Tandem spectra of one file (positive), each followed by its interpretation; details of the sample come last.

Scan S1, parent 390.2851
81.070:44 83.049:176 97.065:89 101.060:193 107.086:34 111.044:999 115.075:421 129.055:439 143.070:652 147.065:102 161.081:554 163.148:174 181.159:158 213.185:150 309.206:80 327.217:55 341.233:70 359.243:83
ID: Ion C20H40NO6+, likely [M+NH4]+ of C20H36O6; structure open. Class: Fatty Acyls. Estimated probability 1.00. tR 10.7 min.
Fragment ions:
m/z 359.243 C19H35O6+ (loss of CH5N)
m/z 341.233 C19H33O5+ (loss of CH7NO)
m/z 327.217 C18H31O5+ (loss of C2H9NO)
m/z 309.206 C18H29O4+ (loss of C2H11NO2)
m/z 213.185 C13H25O2+
m/z 181.159 C12H21O+
m/z 163.148 C12H19+
m/z 161.081 C7H13O4+
m/z 147.065 C6H11O4+
m/z 143.070 C7H11O3+
m/z 129.055 C6H9O3+
m/z 115.075 C6H11O2+
m/z 111.044 C6H7O2+
m/z 101.060 C5H9O2+
m/z 97.065 C6H9O+
m/z 83.049 C5H7O+
m/z 81.070 C6H9+

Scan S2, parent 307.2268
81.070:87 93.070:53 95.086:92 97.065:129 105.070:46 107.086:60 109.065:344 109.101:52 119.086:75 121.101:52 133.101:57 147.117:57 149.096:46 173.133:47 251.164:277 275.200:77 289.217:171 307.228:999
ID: Composition C19H31O3+; not identified further. Estimated probability 1.00. tR 10.7 min.
Fragment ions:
m/z 307.228 precursor
m/z 289.217 C19H29O2+ (loss of H2O)
m/z 275.200 C18H27O2+ (loss of CH4O)
m/z 251.164 C15H23O3+ (loss of C4H8)
m/z 173.133 C13H17+
m/z 149.096 C10H13O+
m/z 147.117 C11H15+
m/z 133.101 C10H13+
m/z 121.101 C9H13+
m/z 119.086 C9H11+
m/z 109.101 C8H13+
m/z 109.065 C7H9O+
m/z 107.086 C8H11+
m/z 105.070 C8H9+
m/z 97.065 C6H9O+
m/z 95.086 C7H11+
m/z 93.070 C7H9+
m/z 81.070 C6H9+

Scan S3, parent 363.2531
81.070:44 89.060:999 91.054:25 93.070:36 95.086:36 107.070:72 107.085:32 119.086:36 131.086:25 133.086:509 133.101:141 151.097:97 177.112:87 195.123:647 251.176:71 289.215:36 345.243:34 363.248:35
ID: Ion C22H35O4+, likely [M+H]+ of C22H34O4; structure open. Estimated probability 0.91. tR 10.7 min.
Fragment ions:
m/z 151.097 C6H15O4+
m/z 133.101 C10H13+
m/z 107.070 C4H11O3+
m/z 81.070 C6H9+

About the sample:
Source given for the study: Ocean Environmental Samples
Instrument: Q Exactive
Study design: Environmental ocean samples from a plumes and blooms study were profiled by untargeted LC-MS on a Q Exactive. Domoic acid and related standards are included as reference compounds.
Method: Q Exactive LC-MS
Data set: 220420 PlumesBlooms EnvMetabOrbi
Keywords: Ocean
